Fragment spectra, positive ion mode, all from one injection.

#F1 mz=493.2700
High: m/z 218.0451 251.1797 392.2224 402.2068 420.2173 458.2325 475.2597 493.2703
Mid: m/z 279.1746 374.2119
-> The ion is C29H37N2O5+. RT 6.4 min.
Fragment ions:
218.0451 C11H8NO4+
251.1797 C19H23+
279.1746 C20H23O+
374.2119 C25H28NO2+
392.2224 C25H30NO3+
402.2068 C26H28NO3+ loss of C3H9NO2
420.2173 C26H30NO4+ loss of C3H7NO
458.2325 C29H32NO4+ loss of H2O + NH3
475.2597 C29H35N2O4+ loss of H2O
493.2703 C29H37N2O5+ (precursor)

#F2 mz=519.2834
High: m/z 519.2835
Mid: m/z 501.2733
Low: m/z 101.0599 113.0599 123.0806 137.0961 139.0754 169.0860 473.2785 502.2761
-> Ion C29H40N2NaO5+, likely [M+Na]+ of C29H40N2O5; structure open. RT 6.7 min.
Fragment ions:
101.0599 C5H9O2+
113.0599 C6H9O2+
123.0806 C8H11O+
137.0961 C9H13O+
139.0754 C8H11O2+
169.0860 C9H13O3+
473.2785 C28H38N2NaO3+ loss of CH2O2
501.2733 C29H38N2NaO4+ loss of H2O
519.2835 C29H40N2NaO5+ (precursor)

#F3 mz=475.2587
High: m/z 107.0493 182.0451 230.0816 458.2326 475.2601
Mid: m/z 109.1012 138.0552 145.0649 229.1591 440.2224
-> The ion is C29H35N2O4+. RT 6.8 min.
Fragment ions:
107.0493 C7H7O+
109.1012 C8H13+
138.0552 C7H8NO2+
145.0649 C10H9O+
182.0451 C8H8NO4+
229.1591 C16H21O+
230.0816 C13H12NO3+
440.2224 C29H30NO3+ loss of H2O + NH3
458.2326 C29H32NO4+ loss of NH3
475.2601 C29H35N2O4+ (precursor)

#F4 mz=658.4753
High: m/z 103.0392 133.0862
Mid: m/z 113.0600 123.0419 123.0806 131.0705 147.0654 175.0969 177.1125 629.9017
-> Ion C32H68NO12+, likely [M+NH4]+ of C32H64O12; structure open. RT 7.8 min.
Fragment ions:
103.0392 C4H7O3+
113.0600 C6H9O2+
123.0806 C8H11O+
131.0705 C6H11O3+
133.0862 C6H13O3+
147.0654 C6H11O4+
175.0969 C8H15O4+
177.1125 C8H17O4+
Chance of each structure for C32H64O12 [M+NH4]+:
16% CCCCCCCCCCCCOCCOCCOCCOCCOCCOCCOCCOCCOCCOCC(=O)O
13% CCCCCCCCOCCOCCOCCOCCOCCOCCOCCOCCOCCOCC(=O)OC(C)(C)C
4% CCCCCCCCCCCCOC(=O)COCCOCCOCCOCCOCCOCCOCCOCCOCCO (in silico)
67% something else

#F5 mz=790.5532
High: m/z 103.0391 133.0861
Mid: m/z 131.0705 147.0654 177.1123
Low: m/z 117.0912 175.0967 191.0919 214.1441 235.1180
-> Ion C38H80NO15+, likely [M+NH4]+ of C38H76O15; structure open. RT 7.7 min.
Fragment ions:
103.0391 C4H7O3+
117.0912 C6H13O2+
131.0705 C6H11O3+
133.0861 C6H13O3+
147.0654 C6H11O4+
175.0967 C8H15O4+
177.1123 C8H17O4+
191.0919 C8H15O5+
214.1441 C11H20NO3+
235.1180 C10H19O6+
Chance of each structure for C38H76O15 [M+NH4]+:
11% CCCCCCCCOCCOCCOCCOCCOCCOCCOCCOCCOCCOCCOCCOCCOCC(=O)OC(C)(C)C
4% CCCCCCCCCCCCOCCOCCOCCOCCOCCOCCOCCOCCOCCOCCOCCOCCOCC(=O)O
85% something else

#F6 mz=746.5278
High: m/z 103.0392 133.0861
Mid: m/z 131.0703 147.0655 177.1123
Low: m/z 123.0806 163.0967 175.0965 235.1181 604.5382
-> Ion C36H76NO14+, likely [M+NH4]+ of C36H72O14; structure open. Class: Carboxylic acids and derivatives. RT 7.7 min.
Fragment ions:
103.0392 C4H7O3+
123.0806 C8H11O+
131.0703 C6H11O3+
133.0861 C6H13O3+
147.0655 C6H11O4+
163.0967 C7H15O4+
175.0965 C8H15O4+
177.1123 C8H17O4+
235.1181 C10H19O6+
Chance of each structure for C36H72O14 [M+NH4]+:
21% CCCCCCCCCCCCOCCOCCOCCOCCOCCOCCOCCOCCOCCOCCOCCOCC(=O)O
19% CCCCCCCCOCCOCCOCCOCCOCCOCCOCCOCCOCCOCCOCCOCC(=O)OC(C)(C)C
60% something else

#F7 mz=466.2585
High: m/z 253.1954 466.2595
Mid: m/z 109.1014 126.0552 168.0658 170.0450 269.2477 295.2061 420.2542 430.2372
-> The ion is C28H36NO5+. RT 6.3 min.
Fragment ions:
109.1014 C8H13+
126.0552 C6H8NO2+
168.0658 C8H10NO3+
170.0450 C7H8NO4+
253.1954 C19H25+
295.2061 C21H27O+
420.2542 C27H34NO3+ loss of CH2O2
430.2372 C28H32NO3+ loss of 2 H2O
466.2595 C28H36NO5+ (precursor)

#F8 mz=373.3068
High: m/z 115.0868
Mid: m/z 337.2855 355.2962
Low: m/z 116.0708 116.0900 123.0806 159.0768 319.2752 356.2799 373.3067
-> Ion C20H41N2O4+, likely [M+H]+ of C20H40N2O4; structure open. Class: Carboxylic acids and derivatives. RT 5.8 min.
Fragment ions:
115.0868 C5H11N2O+
116.0708 C5H10NO2+
319.2752 C20H35N2O+ loss of 3 H2O
337.2855 C20H37N2O2+ loss of 2 H2O
355.2962 C20H39N2O3+ loss of H2O
373.3067 C20H41N2O4+ (precursor)

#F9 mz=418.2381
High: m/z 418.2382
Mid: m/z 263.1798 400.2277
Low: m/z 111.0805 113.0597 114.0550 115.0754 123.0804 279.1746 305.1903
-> Ion formula probably C27H32NO3+. RT 6.6 min.
Fragment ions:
111.0805 C7H11O+
113.0597 C6H9O2+
114.0550 C5H8NO2+
115.0754 C6H11O2+
123.0804 C8H11O+
263.1798 C20H23+
279.1746 C20H23O+
305.1903 C22H25O+
400.2277 C27H30NO2+ loss of H2O
418.2382 C27H32NO3+ (precursor)

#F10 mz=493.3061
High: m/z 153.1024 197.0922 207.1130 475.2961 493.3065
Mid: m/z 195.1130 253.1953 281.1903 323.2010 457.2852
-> The ion is C30H41N2O4+. RT 7.1 min.
Fragment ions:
153.1024 C8H13N2O+
195.1130 C10H15N2O2+
197.0922 C9H13N2O3+
207.1130 C11H15N2O2+
253.1953 C19H25+
281.1903 C20H25O+
323.2010 C22H27O2+
457.2852 C30H37N2O2+ loss of 2 H2O
475.2961 C30H39N2O3+ loss of H2O
493.3065 C30H41N2O4+ (precursor)

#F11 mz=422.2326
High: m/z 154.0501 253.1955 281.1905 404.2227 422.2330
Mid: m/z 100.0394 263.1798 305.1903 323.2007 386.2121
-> The ion is C26H32NO4+. RT 6.4 min.
Fragment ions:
100.0394 C4H6NO2+
154.0501 C7H8NO3+
253.1955 C19H25+
263.1798 C20H23+
281.1905 C20H25O+
305.1903 C22H25O+
323.2007 C22H27O2+ loss of C4H5NO2
386.2121 C26H28NO2+ loss of 2 H2O
404.2227 C26H30NO3+ loss of H2O
422.2330 C26H32NO4+ (precursor)

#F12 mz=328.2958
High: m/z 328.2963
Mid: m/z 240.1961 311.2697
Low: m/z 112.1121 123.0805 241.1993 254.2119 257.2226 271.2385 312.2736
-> Ion formula probably C18H38N3O2+. RT 5.3 min.
Fragment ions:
240.1961 C14H26NO2+ loss of C4H12N2
254.2119 C15H28NO2+ loss of C3H10N2
257.2226 C14H29N2O2+ loss of C4H9N
271.2385 C15H31N2O2+ loss of C3H7N
311.2697 C18H35N2O2+ loss of NH3
328.2963 C18H38N3O2+ (precursor)

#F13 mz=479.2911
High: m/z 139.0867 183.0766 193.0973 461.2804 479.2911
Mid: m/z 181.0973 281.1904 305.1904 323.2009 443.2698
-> The ion is C29H39N2O4+. RT 6.7 min.
Fragment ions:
139.0867 C7H11N2O+
181.0973 C9H13N2O2+
183.0766 C8H11N2O3+
193.0973 C10H13N2O2+
281.1904 C20H25O+
305.1904 C22H25O+
323.2009 C22H27O2+
443.2698 C29H35N2O2+ loss of 2 H2O
461.2804 C29H37N2O3+ loss of H2O
479.2911 C29H39N2O4+ (precursor)

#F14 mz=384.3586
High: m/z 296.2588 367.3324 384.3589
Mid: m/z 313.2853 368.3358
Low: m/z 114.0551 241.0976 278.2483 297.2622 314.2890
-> Ion C22H46N3O2+, likely [M+H]+ of C22H45N3O2; structure open. RT 5.3 min.
Fragment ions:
296.2588 C18H34NO2+ loss of C4H12N2
313.2853 C18H37N2O2+ loss of C4H9N
367.3324 C22H43N2O2+ loss of NH3
384.3589 C22H46N3O2+ (precursor)

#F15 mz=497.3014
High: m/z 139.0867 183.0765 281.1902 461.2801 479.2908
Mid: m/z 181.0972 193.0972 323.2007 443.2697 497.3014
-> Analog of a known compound (CCC1C(C)CC2C3CC4=CCC(=O)c5c(O)[nH]c(c5O)CCCNC(=O)C=CCC4C3C3OC3C12); mass difference +2.0157, +H2. Ion C29H41N2O5+, neutral C29H40N2O5. The scaffold is a hypothesis. RT 7.0 min.
Fragment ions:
139.0867 C7H11N2O+
181.0972 C9H13N2O2+
183.0765 C8H11N2O3+
193.0972 C10H13N2O2+
281.1902 C20H25O+
323.2007 C22H27O2+
443.2697 C29H35N2O2+ loss of 3 H2O
461.2801 C29H37N2O3+ loss of 2 H2O
479.2908 C29H39N2O4+ loss of H2O
497.3014 C29H41N2O5+ (precursor)

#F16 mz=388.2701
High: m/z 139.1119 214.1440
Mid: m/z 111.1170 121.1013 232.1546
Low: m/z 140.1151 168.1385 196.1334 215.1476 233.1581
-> Ion C20H38NO6+, likely [M+H]+ of C20H37NO6; structure open. Class: Carboxylic acids and derivatives. RT 6.9 min.
Fragment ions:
111.1170 C8H15+
121.1013 C9H13+
139.1119 C9H15O+
214.1440 C11H20NO3+
232.1546 C11H22NO4+

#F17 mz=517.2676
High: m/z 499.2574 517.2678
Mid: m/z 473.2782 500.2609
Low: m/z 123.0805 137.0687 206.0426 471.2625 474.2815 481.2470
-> Ion formula probably C29H38N2NaO5+. RT 6.8 min.
Fragment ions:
206.0426 C8H9NNaO4+
471.2625 C28H36N2NaO3+ loss of CH2O2
473.2782 C28H38N2NaO3+ loss of CO2
499.2574 C29H36N2NaO4+ loss of H2O
517.2678 C29H38N2NaO5+ (precursor)

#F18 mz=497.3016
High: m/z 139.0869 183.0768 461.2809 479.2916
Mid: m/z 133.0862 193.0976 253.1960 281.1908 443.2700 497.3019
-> Ion C29H41N2O5+, likely [M+H]+ of C29H40N2O5; structure open. RT 7.5 min.
Fragment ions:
139.0869 C7H11N2O+
183.0768 C8H11N2O3+
193.0976 C10H13N2O2+
253.1960 C19H25+
281.1908 C20H25O+
443.2700 C29H35N2O2+ loss of 3 H2O
461.2809 C29H37N2O3+ loss of 2 H2O
479.2916 C29H39N2O4+ loss of H2O
497.3019 C29H41N2O5+ (precursor)

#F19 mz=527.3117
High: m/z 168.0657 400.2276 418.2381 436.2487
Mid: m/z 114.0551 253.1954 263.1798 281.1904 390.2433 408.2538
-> Ion formula probably C30H43N2O6+. RT 6.6 min.
Fragment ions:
114.0551 C5H8NO2+
168.0657 C8H10NO3+
253.1954 C19H25+
263.1798 C20H23+
281.1904 C20H25O+
390.2433 C26H32NO2+
400.2276 C27H30NO2+
408.2538 C26H34NO3+
418.2381 C27H32NO3+
436.2487 C27H34NO4+ loss of C3H9NO2

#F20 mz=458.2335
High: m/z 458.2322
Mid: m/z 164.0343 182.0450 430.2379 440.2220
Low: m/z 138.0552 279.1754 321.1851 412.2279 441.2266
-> The ion is C29H32NO4+. Another ion of the same compound would help confirm this. RT 6.4 min.
Fragment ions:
138.0552 C7H8NO2+
164.0343 C8H6NO3+
182.0450 C8H8NO4+
279.1754 C20H23O+
321.1851 C22H25O2+
412.2279 C28H30NO2+ loss of CH2O2
430.2379 C28H32NO3+ loss of CO
440.2220 C29H30NO3+ loss of H2O
458.2322 C29H32NO4+ (precursor)

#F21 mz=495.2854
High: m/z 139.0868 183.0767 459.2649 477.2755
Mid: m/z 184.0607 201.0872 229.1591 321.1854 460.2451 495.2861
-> Ion C29H39N2O5+, likely [M+H]+ of C29H38N2O5; structure open. RT 5.6 min.
Fragment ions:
139.0868 C7H11N2O+
183.0767 C8H11N2O3+
184.0607 C8H10NO4+
201.0872 C8H13N2O4+
229.1591 C16H21O+
321.1854 C22H25O2+
459.2649 C29H35N2O3+ loss of 2 H2O
477.2755 C29H37N2O4+ loss of H2O
495.2861 C29H39N2O5+ (precursor)

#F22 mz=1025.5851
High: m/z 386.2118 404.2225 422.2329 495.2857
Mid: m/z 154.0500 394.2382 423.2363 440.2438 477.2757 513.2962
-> The ion is C58H81N4O12+. RT 6.4 min.
Fragment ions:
154.0500 C7H8NO3+
386.2118 C26H28NO2+
394.2382 C25H32NO3+
404.2225 C26H30NO3+
422.2329 C26H32NO4+
440.2438 C26H34NO5+
495.2857 C29H39N2O5+
513.2962 C29H41N2O6+

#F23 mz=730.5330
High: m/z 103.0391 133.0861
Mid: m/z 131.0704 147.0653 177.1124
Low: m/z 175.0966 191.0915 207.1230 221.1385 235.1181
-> Ion C36H76NO13+, likely [M+NH4]+ of C36H72O13; structure open. Class: Carboxylic acids and derivatives. RT 8.2 min.
Fragment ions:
103.0391 C4H7O3+
131.0704 C6H11O3+
133.0861 C6H13O3+
147.0653 C6H11O4+
175.0966 C8H15O4+
177.1124 C8H17O4+
191.0915 C8H15O5+
207.1230 C9H19O5+
221.1385 C10H21O5+
235.1181 C10H19O6+
Chance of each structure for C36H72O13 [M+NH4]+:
34% CCCCCCCCCCCCCCOCCOCCOCCOCCOCCOCCOCCOCCOCCOCCOCC(=O)O
16% CCCCCCCCCCOCCOCCOCCOCCOCCOCCOCCOCCOCCOCCOCC(=O)OC(C)(C)C
3% CCCCCCCCCCCCCCOC(=O)COCCOCCOCCOCCOCCOCCOCCOCCOCCOCCO (in silico)
47% something else

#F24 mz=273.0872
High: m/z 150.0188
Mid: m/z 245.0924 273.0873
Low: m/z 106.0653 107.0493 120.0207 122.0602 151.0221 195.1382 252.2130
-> The ion is C14H13N2O4+. RT 5.5 min.
Fragment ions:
150.0188 C7H4NO3+
245.0924 C13H13N2O3+ loss of CO
273.0873 C14H13N2O4+ (precursor)

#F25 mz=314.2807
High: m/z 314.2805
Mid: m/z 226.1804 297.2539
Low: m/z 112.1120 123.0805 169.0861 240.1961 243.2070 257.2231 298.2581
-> Ion C17H36N3O2+, likely [M+H]+ of C17H35N3O2; structure open. RT 5.3 min.
Fragment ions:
226.1804 C13H24NO2+ loss of C4H12N2
240.1961 C14H26NO2+ loss of C3H10N2
243.2070 C13H27N2O2+ loss of C4H9N
257.2231 C14H29N2O2+ loss of C3H7N
297.2539 C17H33N2O2+ loss of NH3
314.2805 C17H36N3O2+ (precursor)
Chance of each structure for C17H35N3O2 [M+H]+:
11% CCCC(=O)CCCCCC(=O)NCCCNCCCCN (in silico)
89% something else

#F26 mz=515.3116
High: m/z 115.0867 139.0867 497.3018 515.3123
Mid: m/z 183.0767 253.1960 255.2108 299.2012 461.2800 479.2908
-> The ion is C29H43N2O6+. RT 5.5 min.
Fragment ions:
115.0867 C5H11N2O+
139.0867 C7H11N2O+
183.0767 C8H11N2O3+
253.1960 C19H25+
255.2108 C19H27+
299.2012 C20H27O2+
461.2800 C29H37N2O3+ loss of 3 H2O
479.2908 C29H39N2O4+ loss of 2 H2O
497.3018 C29H41N2O5+ loss of H2O
515.3123 C29H43N2O6+ (precursor)

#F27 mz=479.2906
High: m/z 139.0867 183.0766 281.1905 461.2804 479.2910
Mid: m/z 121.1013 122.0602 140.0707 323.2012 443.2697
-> Ion C29H39N2O4+, likely [M+H]+ of C29H38N2O4; structure open. RT 7.9 min.
Fragment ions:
121.1013 C9H13+
122.0602 C7H8NO+
139.0867 C7H11N2O+
140.0707 C7H10NO2+
183.0766 C8H11N2O3+
281.1905 C20H25O+
323.2012 C22H27O2+
443.2697 C29H35N2O2+ loss of 2 H2O
461.2804 C29H37N2O3+ loss of H2O
479.2910 C29H39N2O4+ (precursor)
Chance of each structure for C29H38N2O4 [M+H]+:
17% Ikarugamycin, CCC1C(C)CC2C1C=CC1C3CC=CC(=O)NCCCC4NC(=O)C(=C(O)C=CC3CC12)C4=O
83% something else

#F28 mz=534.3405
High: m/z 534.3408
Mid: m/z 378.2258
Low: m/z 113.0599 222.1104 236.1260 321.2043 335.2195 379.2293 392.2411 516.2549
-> Ion C28H49NNaO7+, likely [M+Na]+ of C28H49NO7; structure open. RT 8.3 min.
Fragment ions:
113.0599 C6H9O2+
222.1104 C10H17NNaO3+
236.1260 C11H19NNaO3+
321.2043 C17H30NaO4+
335.2195 C18H32NaO4+
378.2258 C19H33NNaO5+
392.2411 C20H35NNaO5+
534.3408 C28H49NNaO7+ (precursor)

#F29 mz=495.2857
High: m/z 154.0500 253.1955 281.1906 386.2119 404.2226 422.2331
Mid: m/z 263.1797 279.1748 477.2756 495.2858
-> The ion is C29H39N2O5+. RT 6.4 min.
Fragment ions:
154.0500 C7H8NO3+
253.1955 C19H25+
263.1797 C20H23+
279.1748 C20H23O+
281.1906 C20H25O+
386.2119 C26H28NO2+
404.2226 C26H30NO3+ loss of C3H9NO2
422.2331 C26H32NO4+ loss of C3H7NO
477.2756 C29H37N2O4+ loss of H2O
495.2858 C29H39N2O5+ (precursor)

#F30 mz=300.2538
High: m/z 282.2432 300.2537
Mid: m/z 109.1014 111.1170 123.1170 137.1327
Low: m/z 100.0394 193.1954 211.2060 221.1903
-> Ion C17H34NO3+, likely [M+H]+ of C17H33NO3; structure open. RT 7.4 min.
Fragment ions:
100.0394 C4H6NO2+
109.1014 C8H13+
111.1170 C8H15+
123.1170 C9H15+
137.1327 C10H17+
193.1954 C14H25+
211.2060 C14H27O+ loss of C3H7NO2
221.1903 C15H25O+ loss of C2H9NO2
282.2432 C17H32NO2+ loss of H2O
300.2537 C17H34NO3+ (precursor)

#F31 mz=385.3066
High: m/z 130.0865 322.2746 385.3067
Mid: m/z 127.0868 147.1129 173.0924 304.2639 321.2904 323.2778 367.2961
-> Ion C21H41N2O4+, likely [M+H]+ of C21H40N2O4; structure open. Class: Carboxylic acids and derivatives. RT 6.2 min.
Fragment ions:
127.0868 C6H11N2O+
130.0865 C6H12NO2+
147.1129 C6H15N2O2+
173.0924 C7H13N2O3+
304.2639 C20H34NO+ loss of CH7NO3
321.2904 C20H37N2O+ loss of CH2O2 + H2O
322.2746 C20H36NO2+ loss of CH5NO2
367.2961 C21H39N2O3+ loss of H2O
385.3067 C21H41N2O4+ (precursor)

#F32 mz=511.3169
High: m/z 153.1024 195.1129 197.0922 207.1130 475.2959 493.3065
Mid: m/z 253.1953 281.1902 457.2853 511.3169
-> The ion is C30H43N2O5+. RT 7.1 min.
Fragment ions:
153.1024 C8H13N2O+
195.1129 C10H15N2O2+
197.0922 C9H13N2O3+
207.1130 C11H15N2O2+
253.1953 C19H25+
281.1902 C20H25O+
457.2853 C30H37N2O2+ loss of 3 H2O
475.2959 C30H39N2O3+ loss of 2 H2O
493.3065 C30H41N2O4+ loss of H2O
511.3169 C30H43N2O5+ (precursor)

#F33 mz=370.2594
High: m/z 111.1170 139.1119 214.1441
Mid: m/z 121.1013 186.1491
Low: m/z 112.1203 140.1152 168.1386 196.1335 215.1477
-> The ion is C20H36NO5+. RT 7.6 min.
Fragment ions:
111.1170 C8H15+
121.1013 C9H13+
139.1119 C9H15O+
168.1386 C10H18NO+
186.1491 C10H20NO2+
214.1441 C11H20NO3+

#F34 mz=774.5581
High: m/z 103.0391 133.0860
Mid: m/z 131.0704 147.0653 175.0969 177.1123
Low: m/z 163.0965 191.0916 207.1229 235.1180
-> Ion C38H80NO14+, likely [M+NH4]+ of C38H76O14; structure open. Class: Carboxylic acids and derivatives. RT 8.2 min.
Fragment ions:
103.0391 C4H7O3+
131.0704 C6H11O3+
133.0860 C6H13O3+
147.0653 C6H11O4+
163.0965 C7H15O4+
175.0969 C8H15O4+
177.1123 C8H17O4+
191.0916 C8H15O5+
207.1229 C9H19O5+
235.1180 C10H19O6+
Chance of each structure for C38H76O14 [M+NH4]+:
23% CCCCCCCCCCCCCCOCCOCCOCCOCCOCCOCCOCCOCCOCCOCCOCCOCC(=O)O
14% CCCCCCCCCCOCCOCCOCCOCCOCCOCCOCCOCCOCCOCCOCCOCC(=O)OC(C)(C)C
5% CCCCCCCCCCCCCCOC(=O)COCCOCCOCCOCCOCCOCCOCCOCCOCCOCCOCCO (in silico)
58% something else

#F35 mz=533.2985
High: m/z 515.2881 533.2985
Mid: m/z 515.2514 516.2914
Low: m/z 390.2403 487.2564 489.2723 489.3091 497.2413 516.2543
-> Ion C30H42N2NaO5+, likely [M+Na]+ of C30H42N2O5; structure open. Another ion of the same compound would help confirm this. RT 7.0 min.
Fragment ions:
390.2403 C24H33NNaO2+
487.2564 C28H36N2NaO4+ loss of C2H6O
489.2723 C28H38N2NaO4+ loss of C2H4O
489.3091 C29H42N2NaO3+ loss of CO2
515.2881 C30H40N2NaO4+ loss of H2O
533.2985 C30H42N2NaO5+ (precursor)

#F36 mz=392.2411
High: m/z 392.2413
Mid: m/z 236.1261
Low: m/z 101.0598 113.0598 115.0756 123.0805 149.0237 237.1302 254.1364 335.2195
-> The ion is C20H35NNaO5+. Another ion of the same compound would help confirm this. RT 7.6 min.
Fragment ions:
101.0598 C5H9O2+
113.0598 C6H9O2+
115.0756 C6H11O2+
123.0805 C8H11O+
149.0237 C8H5O3+
236.1261 C11H19NNaO3+
254.1364 C11H21NNaO4+
335.2195 C18H32NaO4+ loss of C2H3NO
392.2413 C20H35NNaO5+ (precursor)

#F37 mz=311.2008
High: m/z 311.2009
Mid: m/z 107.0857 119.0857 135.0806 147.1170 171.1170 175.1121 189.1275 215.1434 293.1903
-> The ion is C21H27O2+. RT 5.5 min.
Fragment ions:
107.0857 C8H11+
119.0857 C9H11+
135.0806 C9H11O+
147.1170 C11H15+
171.1170 C13H15+
175.1121 C12H15O+
189.1275 C13H17O+
215.1434 C15H19O+ loss of C6H8O
293.1903 C21H25O+ loss of H2O
311.2009 C21H27O2+ (precursor)

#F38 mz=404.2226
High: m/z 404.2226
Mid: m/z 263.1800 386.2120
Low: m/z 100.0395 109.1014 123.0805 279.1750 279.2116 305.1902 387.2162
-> Ion formula probably C26H30NO3+. RT 6.3 min.
Fragment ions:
100.0395 C4H6NO2+
109.1014 C8H13+
123.0805 C8H11O+
263.1800 C20H23+
279.1750 C20H23O+
279.2116 C21H27+
305.1902 C22H25O+ loss of C4H5NO2
386.2120 C26H28NO2+ loss of H2O
404.2226 C26H30NO3+ (precursor)

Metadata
Source: Lysobacter sp. YR284
Acquired on: Q Exactive
Study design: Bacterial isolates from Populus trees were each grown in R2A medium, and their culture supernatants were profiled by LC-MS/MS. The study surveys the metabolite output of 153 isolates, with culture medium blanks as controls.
This injection: extract: methanol-water (1:1); method: C18 reverse phase, positive mode, Q Exactive; material: culture supernatant; medium: R2A; strain: Lysobacter sp. YR284
Dataset: Populus trees 153 microbial isolates
